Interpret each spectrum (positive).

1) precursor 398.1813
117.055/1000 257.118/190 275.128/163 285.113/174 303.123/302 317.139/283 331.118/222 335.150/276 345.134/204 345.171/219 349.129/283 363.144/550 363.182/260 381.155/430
Likely formula C19H24O8 ([M+NH4]+, ion C19H28NO8+). (p = 0.96). Eluted at 352 s.
Annotated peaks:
  117.055 = C5H9O3+
  257.118 = C16H17O3+
  275.128 = C16H19O4+
  285.113 = C17H17O4+
  303.123 = C17H19O5+ (loss of C2H9NO3)
  317.139 = C18H21O5+ (loss of CH7NO3)
  331.118 = C18H19O6+ (loss of CH9NO2)
  335.150 = C18H23O6+ (loss of CH5NO2)
  345.134 = C19H21O6+ (loss of 2 H2O + NH3)
  349.129 = C18H21O7+ (loss of CH7NO)
  363.144 = C19H23O7+ (loss of H2O + NH3)
  381.155 = C19H25O8+ (loss of NH3)

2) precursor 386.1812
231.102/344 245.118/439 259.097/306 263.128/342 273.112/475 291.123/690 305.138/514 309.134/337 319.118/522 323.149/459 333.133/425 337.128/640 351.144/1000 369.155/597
Likely formula C18H24O8 ([M+NH4]+, ion C18H28NO8+). (p = 0.99). Eluted at 353 s.
Annotated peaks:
  245.118 = C15H17O3+
  259.097 = C15H15O4+
  263.128 = C15H19O4+
  273.112 = C16H17O4+
  291.123 = C16H19O5+ (loss of C2H9NO3)
  305.138 = C17H21O5+ (loss of CH7NO3)
  309.134 = C16H21O6+ (loss of C2H7NO2)
  319.118 = C17H19O6+ (loss of CH9NO2)
  323.149 = C17H23O6+ (loss of CH5NO2)
  333.133 = C18H21O6+ (loss of 2 H2O + NH3)
  337.128 = C17H21O7+ (loss of CH7NO)
  351.144 = C18H23O7+ (loss of H2O + NH3)
  369.155 = C18H25O8+ (loss of NH3)

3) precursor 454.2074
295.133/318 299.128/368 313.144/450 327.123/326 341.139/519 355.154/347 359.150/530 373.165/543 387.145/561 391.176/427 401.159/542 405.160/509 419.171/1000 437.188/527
Likely formula C22H28O9 ([M+NH4]+, ion C22H32NO9+). (p = 0.98). Eluted at 353 s.
Annotated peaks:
  295.133 = C19H19O3+
  313.144 = C19H21O4+
  327.123 = C19H19O5+
  341.139 = C20H21O5+
  355.154 = C21H23O5+ (loss of CH9NO4)
  359.150 = C20H23O6+ (loss of C2H9NO3)
  373.165 = C21H25O6+ (loss of CH7NO3)
  387.145 = C21H23O7+ (loss of CH9NO2)
  391.176 = C21H27O7+ (loss of CH5NO2)
  401.159 = C22H25O7+ (loss of 2 H2O + NH3)
  419.171 = C22H27O8+ (loss of H2O + NH3)

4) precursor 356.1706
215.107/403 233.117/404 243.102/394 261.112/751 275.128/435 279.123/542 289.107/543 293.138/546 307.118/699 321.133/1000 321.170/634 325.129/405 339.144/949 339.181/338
Composition C17H26NO7+; not identified further. (p = 1.00). Eluted at 353 s.
Annotated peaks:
  215.107 = C14H15O2+
  233.117 = C14H17O3+
  243.102 = C15H15O3+
  261.112 = C15H17O4+ (loss of C2H9NO3)
  275.128 = C16H19O4+ (loss of CH7NO3)
  279.123 = C15H19O5+ (loss of C2H7NO2)
  289.107 = C16H17O5+ (loss of CH9NO2)
  293.138 = C16H21O5+ (loss of CH5NO2)
  307.118 = C16H19O6+ (loss of CH7NO)
  321.133 = C17H21O6+ (loss of H2O + NH3)
  325.129 = C16H21O7+ (loss of CH5N)
  339.144 = C17H23O7+ (loss of NH3)

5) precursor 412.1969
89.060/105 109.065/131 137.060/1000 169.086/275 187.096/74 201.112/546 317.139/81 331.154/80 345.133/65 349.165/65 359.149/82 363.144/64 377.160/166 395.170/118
Likely formula C20H26O8 ([M+NH4]+, ion C20H30NO8+). (p = 0.97). Eluted at 355 s.
Annotated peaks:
  89.060 = C4H9O2+
  109.065 = C7H9O+
  137.060 = C8H9O2+
  169.086 = C9H13O3+
  187.096 = C9H15O4+
  201.112 = C10H17O4+
  317.139 = C18H21O5+ (loss of C2H9NO3)
  331.154 = C19H23O5+ (loss of CH7NO3)
  345.133 = C19H21O6+ (loss of CH9NO2)
  349.165 = C19H25O6+ (loss of CH5NO2)
  359.149 = C20H23O6+ (loss of 2 H2O + NH3)
  363.144 = C19H23O7+ (loss of CH7NO)
  377.160 = C20H25O7+ (loss of H2O + NH3)
  395.170 = C20H27O8+ (loss of NH3)

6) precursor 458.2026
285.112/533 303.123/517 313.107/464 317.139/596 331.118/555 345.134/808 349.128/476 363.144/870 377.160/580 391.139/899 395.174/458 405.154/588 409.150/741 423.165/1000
Likely formula C21H28O10 ([M+NH4]+, ion C21H32NO10+). (p = 0.97). Eluted at 355 s.
Annotated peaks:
  313.107 = C18H17O5+
  317.139 = C18H21O5+
  331.118 = C18H19O6+
  345.134 = C19H21O6+
  349.128 = C18H21O7+
  363.144 = C19H23O7+ (loss of C2H9NO3)
  377.160 = C20H25O7+ (loss of CH7NO3)
  391.139 = C20H23O8+ (loss of CH9NO2)
  405.154 = C21H25O8+ (loss of 2 H2O + NH3)
  409.150 = C20H25O9+ (loss of CH7NO)
  423.165 = C21H27O9+ (loss of H2O + NH3)

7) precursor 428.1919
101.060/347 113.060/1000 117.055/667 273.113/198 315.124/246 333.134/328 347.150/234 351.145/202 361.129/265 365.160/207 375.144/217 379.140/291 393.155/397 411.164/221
Likely formula C20H26O9 ([M+NH4]+, ion C20H30NO9+). (p = 0.85). Eluted at 356 s.
Annotated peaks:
  101.060 = C5H9O2+
  113.060 = C6H9O2+
  117.055 = C5H9O3+
  315.124 = C18H19O5+
  333.134 = C18H21O6+ (loss of C2H9NO3)
  347.150 = C19H23O6+ (loss of CH7NO3)
  351.145 = C18H23O7+ (loss of C2H7NO2)
  361.129 = C19H21O7+ (loss of CH9NO2)
  365.160 = C19H25O7+ (loss of CH5NO2)
  375.144 = C20H23O7+ (loss of 2 H2O + NH3)
  379.140 = C19H23O8+ (loss of CH7NO)
  393.155 = C20H25O8+ (loss of H2O + NH3)
  411.164 = C20H27O9+ (loss of NH3)

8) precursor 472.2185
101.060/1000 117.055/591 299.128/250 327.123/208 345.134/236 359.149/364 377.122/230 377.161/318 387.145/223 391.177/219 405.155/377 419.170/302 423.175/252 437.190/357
Likely formula C22H30O10 ([M+NH4]+, ion C22H34NO10+). (p = 0.93). Eluted at 357 s.
Annotated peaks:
  101.060 = C5H9O2+
  117.055 = C5H9O3+
  327.123 = C19H19O5+
  345.134 = C19H21O6+
  359.149 = C20H23O6+
  377.122 = C19H21O8+ (loss of C3H13NO2)
  377.161 = C20H25O7+ (loss of C2H9NO3)
  387.145 = C21H23O7+ (loss of CH11NO3)
  405.155 = C21H25O8+ (loss of CH9NO2)
  419.170 = C22H27O8+ (loss of 2 H2O + NH3)

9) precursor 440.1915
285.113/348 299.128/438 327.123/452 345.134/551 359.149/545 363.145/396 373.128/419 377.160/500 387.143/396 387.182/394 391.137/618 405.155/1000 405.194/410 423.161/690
Likely formula C21H26O9 ([M+NH4]+, ion C21H30NO9+). (p = 0.98). Eluted at 358 s.
Annotated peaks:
  299.128 = C18H19O4+
  327.123 = C19H19O5+
  345.134 = C19H21O6+ (loss of C2H9NO3)
  359.149 = C20H23O6+ (loss of CH7NO3)
  363.145 = C19H23O7+ (loss of C2H7NO2)
  373.128 = C20H21O7+ (loss of CH9NO2)
  377.160 = C20H25O7+ (loss of CH5NO2)
  387.143 = C21H23O7+ (loss of 2 H2O + NH3)
  405.155 = C21H25O8+ (loss of H2O + NH3)

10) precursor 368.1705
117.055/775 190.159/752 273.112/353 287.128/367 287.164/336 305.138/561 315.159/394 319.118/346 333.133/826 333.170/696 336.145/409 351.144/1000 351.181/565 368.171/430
Composition C18H26NO7+; not identified further. (p = 0.99). Eluted at 358 s.
Annotated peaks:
  117.055 = C5H9O3+
  190.159 = C13H20N+
  273.112 = C16H17O4+ (loss of C2H9NO3)
  287.128 = C17H19O4+ (loss of CH7NO3)
  305.138 = C17H21O5+ (loss of CH5NO2)
  319.118 = C17H19O6+ (loss of CH7NO)
  333.133 = C18H21O6+ (loss of H2O + NH3)
  336.145 = C17H22NO6+ (loss of CH4O)
  351.144 = C18H23O7+ (loss of NH3)
  368.171 = precursor

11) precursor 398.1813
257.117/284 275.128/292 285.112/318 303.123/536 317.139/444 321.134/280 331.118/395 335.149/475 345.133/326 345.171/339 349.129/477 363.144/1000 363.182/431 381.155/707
Likely formula C19H24O8 ([M+NH4]+, ion C19H28NO8+). (p = 0.98). Eluted at 358 s.
Annotated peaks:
  257.117 = C16H17O3+
  275.128 = C16H19O4+
  285.112 = C17H17O4+
  303.123 = C17H19O5+ (loss of C2H9NO3)
  317.139 = C18H21O5+ (loss of CH7NO3)
  321.134 = C17H21O6+ (loss of C2H7NO2)
  331.118 = C18H19O6+ (loss of CH9NO2)
  335.149 = C18H23O6+ (loss of CH5NO2)
  345.133 = C19H21O6+ (loss of 2 H2O + NH3)
  349.129 = C18H21O7+ (loss of CH7NO)
  363.144 = C19H23O7+ (loss of H2O + NH3)
  381.155 = C19H25O8+ (loss of NH3)

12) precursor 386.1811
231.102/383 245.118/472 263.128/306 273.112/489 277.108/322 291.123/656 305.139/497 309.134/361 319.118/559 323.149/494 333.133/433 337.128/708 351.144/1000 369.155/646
Likely formula C18H24O8 ([M+NH4]+, ion C18H28NO8+). (p = 0.99). Eluted at 359 s.
Annotated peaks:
  245.118 = C15H17O3+
  263.128 = C15H19O4+
  273.112 = C16H17O4+
  277.108 = C15H17O5+
  291.123 = C16H19O5+ (loss of C2H9NO3)
  305.139 = C17H21O5+ (loss of CH7NO3)
  309.134 = C16H21O6+ (loss of C2H7NO2)
  319.118 = C17H19O6+ (loss of CH9NO2)
  323.149 = C17H23O6+ (loss of CH5NO2)
  333.133 = C18H21O6+ (loss of 2 H2O + NH3)
  337.128 = C17H21O7+ (loss of CH7NO)
  351.144 = C18H23O7+ (loss of H2O + NH3)
  369.155 = C18H25O8+ (loss of NH3)

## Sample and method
Source given for the study: Ocean Environmental Samples
MS platform: Q Exactive
Sample: method: Q Exactive
Data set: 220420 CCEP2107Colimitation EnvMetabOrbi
